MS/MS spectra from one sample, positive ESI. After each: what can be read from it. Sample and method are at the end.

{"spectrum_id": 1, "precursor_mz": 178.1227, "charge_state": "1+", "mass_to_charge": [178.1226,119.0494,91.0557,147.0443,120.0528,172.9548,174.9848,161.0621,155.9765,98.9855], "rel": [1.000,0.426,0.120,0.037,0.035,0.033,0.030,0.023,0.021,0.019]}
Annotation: The ion is C11H16NO+. RT 1.8 min.
Assigned peaks: 178.1226 = precursor | 119.0494 = C8H7O+ (loss of C3H9N)

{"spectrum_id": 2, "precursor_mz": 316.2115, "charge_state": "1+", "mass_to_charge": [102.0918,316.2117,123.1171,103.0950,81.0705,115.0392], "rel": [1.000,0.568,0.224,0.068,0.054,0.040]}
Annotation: C16H30NO5+; most likely C16H29NO5 as [M+H]+. No structure assigned. RT 1.9 min.
Assigned peaks: 316.2117 = precursor | 115.0392 = C5H7O3+ | 102.0918 = C5H12NO+ | 81.0705 = C6H9+
Candidates for C16H29NO5 [M+H]+, with the chance of each: 0.11 COC(=O)CCC(=O)OCCN1C(C)(C)CC(O)CC1(C)C | 0.03 CC1(C)CC(OC(=O)CCCC(=O)O)CC(C)(C)N1CCO (in silico) | 0.03 COC(=O)CCC(=O)OC1CC(C)(C)N(CCO)C(C)(C)C1 (in silico) | 0.83 something else

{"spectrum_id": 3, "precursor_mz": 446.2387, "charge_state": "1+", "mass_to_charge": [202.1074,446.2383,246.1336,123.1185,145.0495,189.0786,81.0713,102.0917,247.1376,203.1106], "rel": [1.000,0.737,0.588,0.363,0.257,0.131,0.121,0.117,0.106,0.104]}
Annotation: Not annotated. RT 1.9 min.

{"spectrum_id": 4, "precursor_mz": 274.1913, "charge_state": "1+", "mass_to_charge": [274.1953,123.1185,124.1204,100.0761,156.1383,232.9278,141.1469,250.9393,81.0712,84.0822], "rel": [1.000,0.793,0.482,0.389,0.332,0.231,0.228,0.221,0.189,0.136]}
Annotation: Unassigned. RT 1.9 min.

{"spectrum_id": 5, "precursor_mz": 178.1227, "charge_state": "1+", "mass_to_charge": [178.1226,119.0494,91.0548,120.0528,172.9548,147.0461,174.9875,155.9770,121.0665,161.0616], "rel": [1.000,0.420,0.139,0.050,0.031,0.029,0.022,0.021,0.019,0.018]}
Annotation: The ion is C11H16NO+. RT 1.9 min.
Assigned peaks: 178.1226 = precursor | 119.0494 = C8H7O+ (loss of C3H9N) | 91.0548 = C7H7+ (loss of C4H9NO)

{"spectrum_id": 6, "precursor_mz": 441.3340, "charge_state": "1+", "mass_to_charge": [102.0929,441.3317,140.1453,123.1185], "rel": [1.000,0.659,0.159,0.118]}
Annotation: Unassigned. RT 2.0 min.

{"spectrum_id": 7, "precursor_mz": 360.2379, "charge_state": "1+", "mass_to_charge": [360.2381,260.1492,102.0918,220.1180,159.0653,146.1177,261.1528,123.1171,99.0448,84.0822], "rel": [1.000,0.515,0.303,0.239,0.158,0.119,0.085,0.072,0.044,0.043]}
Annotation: C18H34NO6+; most likely C18H33NO6 as [M+H]+. No structure assigned. RT 2.0 min.
Assigned peaks: 360.2381 = precursor | 260.1492 = C12H22NO5+ | 220.1180 = C9H18NO5+ | 159.0653 = C7H11O4+ | 146.1177 = C7H16NO2+ | 102.0918 = C5H12NO+ | 99.0448 = C5H7O2+
Candidates for C18H33NO6 [M+H]+, with the chance of each: 0.13 COC(=O)CCC(=O)OCCOCCN1C(C)(C)CC(O)CC1(C)C (in silico) | 0.07 COC(=O)CCC(=O)OC1CC(C)(C)N(OCC(C)(C)O)C(C)(C)C1 | 0.80 something else

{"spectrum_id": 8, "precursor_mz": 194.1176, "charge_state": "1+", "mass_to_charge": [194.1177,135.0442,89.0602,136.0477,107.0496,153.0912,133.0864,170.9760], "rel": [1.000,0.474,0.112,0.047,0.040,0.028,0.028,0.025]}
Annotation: The ion is C11H16NO2+. RT 2.0 min.
Assigned peaks: 194.1177 = precursor | 153.0912 = C9H13O2+ (loss of C2H3N) | 135.0442 = C8H7O2+ (loss of C3H9N) | 107.0496 = C7H7O+ (loss of C4H9NO)

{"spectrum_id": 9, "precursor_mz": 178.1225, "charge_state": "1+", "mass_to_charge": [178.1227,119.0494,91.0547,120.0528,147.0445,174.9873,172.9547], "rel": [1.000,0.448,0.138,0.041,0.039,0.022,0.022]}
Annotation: The ion is C11H16NO+. RT 2.0 min.
Assigned peaks: 178.1227 = precursor | 119.0494 = C8H7O+ (loss of C3H9N) | 91.0547 = C7H7+ (loss of C4H9NO)

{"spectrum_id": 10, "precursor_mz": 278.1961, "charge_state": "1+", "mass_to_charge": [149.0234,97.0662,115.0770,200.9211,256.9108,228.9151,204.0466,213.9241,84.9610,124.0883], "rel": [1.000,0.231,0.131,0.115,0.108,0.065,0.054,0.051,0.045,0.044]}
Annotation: Unknown. RT 2.1 min.

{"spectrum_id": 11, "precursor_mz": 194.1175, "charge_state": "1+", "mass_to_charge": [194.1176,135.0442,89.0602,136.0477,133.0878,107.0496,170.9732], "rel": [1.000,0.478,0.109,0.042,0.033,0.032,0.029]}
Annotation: The ion is C11H16NO2+. RT 2.1 min.
Assigned peaks: 194.1176 = precursor | 135.0442 = C8H7O2+ (loss of C3H9N) | 107.0496 = C7H7O+ (loss of C4H9NO)

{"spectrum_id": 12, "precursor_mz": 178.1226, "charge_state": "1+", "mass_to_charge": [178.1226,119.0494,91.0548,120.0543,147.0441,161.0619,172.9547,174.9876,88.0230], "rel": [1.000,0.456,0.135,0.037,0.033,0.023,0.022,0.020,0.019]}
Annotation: The ion is C11H16NO+. RT 2.1 min.
Assigned peaks: 178.1226 = precursor | 119.0494 = C8H7O+ (loss of C3H9N) | 91.0548 = C7H7+ (loss of C4H9NO)

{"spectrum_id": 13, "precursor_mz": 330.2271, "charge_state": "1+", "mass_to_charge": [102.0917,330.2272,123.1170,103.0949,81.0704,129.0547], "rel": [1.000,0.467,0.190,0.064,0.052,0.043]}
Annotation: C17H32NO5+; most likely C17H31NO5 as [M+H]+. No structure assigned. RT 2.2 min.
Assigned peaks: 330.2272 = precursor | 129.0547 = C6H9O3+ | 102.0917 = C5H12NO+ | 81.0704 = C6H9+
Candidates for C17H31NO5 [M+H]+, with the chance of each: 0.20 CCOC(=O)CCC(=O)OC1CC(C)(C)N(CCO)C(C)(C)C1 (in silico) | 0.03 CCOC(=O)CCC(=O)OC(C)N1C(C)(C)CC(O)CC1(C)C | 0.77 something else

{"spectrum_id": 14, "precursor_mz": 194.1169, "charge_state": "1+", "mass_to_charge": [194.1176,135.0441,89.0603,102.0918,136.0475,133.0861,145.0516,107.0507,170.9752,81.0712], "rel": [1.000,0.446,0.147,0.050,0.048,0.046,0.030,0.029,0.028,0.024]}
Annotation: The ion is C11H16NO2+. RT 2.2 min.
Assigned peaks: 194.1176 = precursor | 135.0441 = C8H7O2+ (loss of C3H9N) | 102.0918 = C5H12NO+ (loss of C6H4O)
Candidates for C11H16NO2 [M]+, with the chance of each: 0.15 (4-carboxyphenyl)methyl-trimethylazanium, C[N+](C)(C)Cc1ccc(C(=O)O)cc1 | 0.07 C[N+](C)(C)CC(=O)c1ccc(O)cc1 (in silico) | 0.78 something else

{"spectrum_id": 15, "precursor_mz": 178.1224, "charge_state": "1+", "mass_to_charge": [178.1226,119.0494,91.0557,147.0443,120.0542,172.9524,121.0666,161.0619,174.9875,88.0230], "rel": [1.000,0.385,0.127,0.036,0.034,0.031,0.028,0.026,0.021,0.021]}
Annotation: The ion is C11H16NO+. RT 2.2 min.
Assigned peaks: 178.1226 = precursor | 119.0494 = C8H7O+ (loss of C3H9N)

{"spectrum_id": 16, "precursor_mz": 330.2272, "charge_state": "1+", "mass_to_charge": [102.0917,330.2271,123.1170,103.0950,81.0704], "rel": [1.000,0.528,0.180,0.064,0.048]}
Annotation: C17H32NO5+; most likely C17H31NO5 as [M+H]+. No structure assigned. RT 2.3 min.
Assigned peaks: 330.2271 = precursor | 102.0917 = C5H12NO+ | 81.0704 = C6H9+
Candidates for C17H31NO5 [M+H]+, with the chance of each: 0.20 CCOC(=O)CCC(=O)OC1CC(C)(C)N(CCO)C(C)(C)C1 (in silico) | 0.03 CCOC(=O)CCC(=O)OC(C)N1C(C)(C)CC(O)CC1(C)C | 0.77 something else

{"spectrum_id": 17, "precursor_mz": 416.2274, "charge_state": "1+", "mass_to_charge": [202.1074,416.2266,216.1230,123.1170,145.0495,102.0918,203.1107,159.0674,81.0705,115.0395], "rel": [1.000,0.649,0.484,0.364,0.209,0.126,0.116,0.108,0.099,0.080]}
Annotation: C20H34NO8+; most likely C20H33NO8 as [M+H]+. No structure assigned. RT 2.3 min.
Assigned peaks: 416.2266 = precursor | 216.1230 = C10H18NO4+ | 202.1074 = C9H16NO4+ | 159.0674 = C10H9NO+• | 145.0495 = C6H9O4+ | 115.0395 = C5H7O3+ | 102.0918 = C5H12NO+ | 81.0705 = C6H9+

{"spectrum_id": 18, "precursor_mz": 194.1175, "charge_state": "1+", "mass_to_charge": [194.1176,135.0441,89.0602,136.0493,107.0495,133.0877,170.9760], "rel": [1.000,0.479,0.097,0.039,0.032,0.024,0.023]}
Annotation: The ion is C11H16NO2+. RT 2.3 min.
Assigned peaks: 194.1176 = precursor | 135.0441 = C8H7O2+ (loss of C3H9N) | 107.0495 = C7H7O+ (loss of C4H9NO)

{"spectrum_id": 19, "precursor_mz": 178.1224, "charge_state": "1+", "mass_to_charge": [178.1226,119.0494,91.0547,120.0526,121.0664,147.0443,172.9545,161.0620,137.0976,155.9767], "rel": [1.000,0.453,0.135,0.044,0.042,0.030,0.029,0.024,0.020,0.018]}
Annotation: The ion is C11H16NO+. RT 2.3 min.
Assigned peaks: 178.1226 = precursor | 119.0494 = C8H7O+ (loss of C3H9N) | 91.0547 = C7H7+ (loss of C4H9NO)

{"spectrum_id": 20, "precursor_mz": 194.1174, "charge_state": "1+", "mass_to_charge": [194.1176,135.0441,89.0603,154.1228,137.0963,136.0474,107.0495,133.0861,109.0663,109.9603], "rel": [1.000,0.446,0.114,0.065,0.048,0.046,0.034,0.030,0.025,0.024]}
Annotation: The ion is C11H16NO2+. RT 2.4 min.
Assigned peaks: 194.1176 = precursor | 137.0963 = C9H13O+ (loss of C2H3NO) | 135.0441 = C8H7O2+ (loss of C3H9N) | 107.0495 = C7H7O+ (loss of C4H9NO)
Candidates for C11H16NO2 [M]+, with the chance of each: 0.15 (4-carboxyphenyl)methyl-trimethylazanium, C[N+](C)(C)Cc1ccc(C(=O)O)cc1 | 0.07 C[N+](C)(C)CC(=O)c1ccc(O)cc1 (in silico) | 0.78 something else

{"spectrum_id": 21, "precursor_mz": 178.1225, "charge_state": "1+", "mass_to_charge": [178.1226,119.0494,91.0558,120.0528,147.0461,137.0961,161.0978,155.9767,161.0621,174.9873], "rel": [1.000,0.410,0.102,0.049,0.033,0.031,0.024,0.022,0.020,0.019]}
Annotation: The ion is C11H16NO+. RT 2.5 min.
Assigned peaks: 178.1226 = precursor | 137.0961 = C9H13O+ (loss of C2H3N) | 119.0494 = C8H7O+ (loss of C3H9N)

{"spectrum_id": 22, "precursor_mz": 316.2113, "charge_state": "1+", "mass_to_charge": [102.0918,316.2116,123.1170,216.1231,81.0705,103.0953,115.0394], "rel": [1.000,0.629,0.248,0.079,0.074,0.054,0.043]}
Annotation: C16H30NO5+; most likely C16H29NO5 as [M+H]+. No structure assigned. RT 2.5 min.
Assigned peaks: 316.2116 = precursor | 216.1231 = C10H18NO4+ | 115.0394 = C5H7O3+ | 102.0918 = C5H12NO+ | 81.0705 = C6H9+
Candidates for C16H29NO5 [M+H]+, with the chance of each: 0.11 COC(=O)CCC(=O)OCCN1C(C)(C)CC(O)CC1(C)C | 0.03 CC1(C)CC(OC(=O)CCCC(=O)O)CC(C)(C)N1CCO (in silico) | 0.03 COC(=O)CCC(=O)OC1CC(C)(C)N(CCO)C(C)(C)C1 (in silico) | 0.83 something else

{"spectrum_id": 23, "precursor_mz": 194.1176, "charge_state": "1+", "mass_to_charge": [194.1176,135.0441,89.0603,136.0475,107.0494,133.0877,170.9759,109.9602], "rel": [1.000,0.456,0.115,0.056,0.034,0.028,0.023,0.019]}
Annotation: The ion is C11H16NO2+. RT 2.5 min.
Assigned peaks: 194.1176 = precursor | 135.0441 = C8H7O2+ (loss of C3H9N) | 107.0494 = C7H7O+ (loss of C4H9NO)

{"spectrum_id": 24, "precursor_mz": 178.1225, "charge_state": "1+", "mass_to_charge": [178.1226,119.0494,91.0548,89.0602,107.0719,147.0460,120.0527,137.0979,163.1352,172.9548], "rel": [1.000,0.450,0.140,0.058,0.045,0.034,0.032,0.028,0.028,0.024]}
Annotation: The ion is C11H16NO+. RT 2.6 min.
Assigned peaks: 178.1226 = precursor | 119.0494 = C8H7O+ (loss of C3H9N) | 91.0548 = C7H7+ (loss of C4H9NO)

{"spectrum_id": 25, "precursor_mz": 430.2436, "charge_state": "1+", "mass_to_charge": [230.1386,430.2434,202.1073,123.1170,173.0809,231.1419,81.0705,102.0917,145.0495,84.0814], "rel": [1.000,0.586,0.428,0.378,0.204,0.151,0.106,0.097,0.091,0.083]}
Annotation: C21H36NO8+; most likely C21H35NO8 as [M+H]+. No structure assigned. RT 2.6 min.
Assigned peaks: 430.2434 = precursor | 230.1386 = C11H20NO4+ | 202.1073 = C9H16NO4+ | 173.0809 = C8H13O4+ | 145.0495 = C6H9O4+ | 102.0917 = C5H12NO+ | 84.0814 = C5H10N+ | 81.0705 = C6H9+
Candidates for C21H35NO8 [M+H]+, with the chance of each: 0.20 CCOC(=O)CCC(=O)OCCN1C(C)(C)CC(OC(=O)CCC(=O)O)CC1(C)C (in silico) | 0.80 something else

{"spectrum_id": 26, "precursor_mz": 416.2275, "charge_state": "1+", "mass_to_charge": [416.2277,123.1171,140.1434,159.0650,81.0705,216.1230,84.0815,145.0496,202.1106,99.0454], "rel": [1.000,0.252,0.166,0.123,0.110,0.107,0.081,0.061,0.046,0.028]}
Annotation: C20H34NO8+; most likely C20H33NO8 as [M+H]+. No structure assigned. RT 2.6 min.
Assigned peaks: 416.2277 = precursor | 216.1230 = C10H18NO4+ | 159.0650 = C7H11O4+ | 145.0496 = C6H9O4+ | 140.1434 = C9H18N+ | 84.0815 = C5H10N+ | 81.0705 = C6H9+
Candidates for C20H33NO8 [M+H]+, with the chance of each: 0.18 COC(=O)CCC(=O)OCCN1C(C)(C)CC(OC(=O)CCC(=O)O)CC1(C)C (in silico) | 0.82 something else

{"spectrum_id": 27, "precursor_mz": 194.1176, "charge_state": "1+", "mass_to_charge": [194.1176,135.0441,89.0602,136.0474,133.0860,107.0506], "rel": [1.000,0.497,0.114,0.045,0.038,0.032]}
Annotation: The ion is C11H16NO2+. RT 2.6 min.
Assigned peaks: 194.1176 = precursor | 135.0441 = C8H7O2+ (loss of C3H9N)

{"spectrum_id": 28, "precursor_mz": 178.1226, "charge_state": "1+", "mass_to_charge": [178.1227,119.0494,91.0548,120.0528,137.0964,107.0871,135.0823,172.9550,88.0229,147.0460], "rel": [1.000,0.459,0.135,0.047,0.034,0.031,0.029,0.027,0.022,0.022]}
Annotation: The ion is C11H16NO+. RT 2.6 min.
Assigned peaks: 178.1227 = precursor | 137.0964 = C9H13O+ (loss of C2H3N) | 119.0494 = C8H7O+ (loss of C3H9N) | 91.0548 = C7H7+ (loss of C4H9NO)

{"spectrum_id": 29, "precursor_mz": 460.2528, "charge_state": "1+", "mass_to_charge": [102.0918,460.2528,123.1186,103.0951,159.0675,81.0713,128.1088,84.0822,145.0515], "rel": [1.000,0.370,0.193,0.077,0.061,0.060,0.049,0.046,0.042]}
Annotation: Not annotated. RT 2.7 min.

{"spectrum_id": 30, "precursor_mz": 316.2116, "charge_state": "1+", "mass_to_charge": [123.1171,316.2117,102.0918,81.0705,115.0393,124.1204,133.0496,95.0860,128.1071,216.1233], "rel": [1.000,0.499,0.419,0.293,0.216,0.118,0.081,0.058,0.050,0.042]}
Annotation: The ion is C16H30NO5+. RT 2.7 min.
Assigned peaks: 316.2117 = precursor | 216.1233 = C10H18NO4+ | 133.0496 = C5H9O4+ | 128.1071 = C7H14NO+ | 115.0393 = C5H7O3+ | 102.0918 = C5H12NO+ | 95.0860 = C7H11+ | 81.0705 = C6H9+
Candidates for C16H29NO5 [M+H]+, with the chance of each: 0.14 COC(=O)CCC(=O)OCCN1C(C)(C)CC(O)CC1(C)C | 0.06 CC1(C)CC(OC(=O)CCCC(=O)O)CC(C)(C)N1CCO (in silico) | 0.04 C=C(CC(=O)OC)OOCCN1C(C)(C)CC(O)CC1(C)C | 0.76 something else

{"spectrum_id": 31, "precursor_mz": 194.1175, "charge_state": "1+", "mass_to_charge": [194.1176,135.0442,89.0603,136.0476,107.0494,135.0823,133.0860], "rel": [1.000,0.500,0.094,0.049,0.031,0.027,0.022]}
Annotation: The ion is C11H16NO2+. RT 2.7 min.
Assigned peaks: 194.1176 = precursor | 135.0442 = C8H7O2+ (loss of C3H9N) | 107.0494 = C7H7O+ (loss of C4H9NO)

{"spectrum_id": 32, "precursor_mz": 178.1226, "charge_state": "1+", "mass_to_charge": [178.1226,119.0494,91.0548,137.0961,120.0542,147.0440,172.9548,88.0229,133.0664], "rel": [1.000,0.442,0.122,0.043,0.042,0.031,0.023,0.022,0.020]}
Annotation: The ion is C11H16NO+. RT 2.7 min.
Assigned peaks: 178.1226 = precursor | 137.0961 = C9H13O+ (loss of C2H3N) | 119.0494 = C8H7O+ (loss of C3H9N) | 91.0548 = C7H7+ (loss of C4H9NO)

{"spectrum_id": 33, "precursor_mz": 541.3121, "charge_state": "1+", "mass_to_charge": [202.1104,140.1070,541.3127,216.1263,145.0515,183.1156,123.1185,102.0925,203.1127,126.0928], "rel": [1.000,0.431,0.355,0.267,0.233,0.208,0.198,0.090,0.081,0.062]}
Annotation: Not annotated. RT 2.8 min.

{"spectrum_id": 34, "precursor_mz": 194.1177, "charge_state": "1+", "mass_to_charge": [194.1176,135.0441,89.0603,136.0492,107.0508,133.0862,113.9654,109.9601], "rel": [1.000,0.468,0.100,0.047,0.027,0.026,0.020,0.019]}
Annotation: The ion is C11H16NO2+. RT 2.8 min.
Assigned peaks: 194.1176 = precursor | 135.0441 = C8H7O2+ (loss of C3H9N)

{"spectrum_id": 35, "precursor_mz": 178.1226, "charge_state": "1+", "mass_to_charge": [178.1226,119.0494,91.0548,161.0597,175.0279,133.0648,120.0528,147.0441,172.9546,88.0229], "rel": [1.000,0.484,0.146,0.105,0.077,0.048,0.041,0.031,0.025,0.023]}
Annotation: The ion is C11H16NO+. RT 2.8 min.
Assigned peaks: 178.1226 = precursor | 133.0648 = C9H9O+ (loss of C2H7N) | 119.0494 = C8H7O+ (loss of C3H9N) | 91.0548 = C7H7+ (loss of C4H9NO)

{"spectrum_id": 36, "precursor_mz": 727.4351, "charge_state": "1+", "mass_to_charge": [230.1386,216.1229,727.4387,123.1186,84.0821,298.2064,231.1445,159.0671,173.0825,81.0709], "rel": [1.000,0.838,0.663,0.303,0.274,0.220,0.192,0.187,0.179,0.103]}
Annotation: Unassigned. RT 2.9 min.

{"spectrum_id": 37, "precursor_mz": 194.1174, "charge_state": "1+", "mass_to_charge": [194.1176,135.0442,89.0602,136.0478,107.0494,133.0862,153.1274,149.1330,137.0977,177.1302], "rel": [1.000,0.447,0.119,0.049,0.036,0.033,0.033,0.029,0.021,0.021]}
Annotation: The ion is C11H16NO2+. RT 2.9 min.
Assigned peaks: 194.1176 = precursor | 135.0442 = C8H7O2+ (loss of C3H9N) | 107.0494 = C7H7O+ (loss of C4H9NO)

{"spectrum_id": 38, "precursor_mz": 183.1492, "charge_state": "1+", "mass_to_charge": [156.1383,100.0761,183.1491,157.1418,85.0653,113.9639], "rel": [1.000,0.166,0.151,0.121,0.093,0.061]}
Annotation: C10H19N2O+; most likely C10H18N2O as [M+H]+. No structure assigned. RT 2.9 min.
Assigned peaks: 183.1491 = precursor | 156.1383 = C9H18NO+ (loss of HCN) | 100.0761 = C5H10NO+ (loss of C5H9N) | 85.0653 = C5H9O+ (loss of C5H10N2)

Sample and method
Listed for the study as a whole: Homo sapiens, environmental samples
Mass spectrometer: Orbitrap (Q-Exactive)
Preparation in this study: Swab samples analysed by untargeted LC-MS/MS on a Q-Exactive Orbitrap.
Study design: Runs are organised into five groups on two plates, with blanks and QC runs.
Sample metadata: material: swab
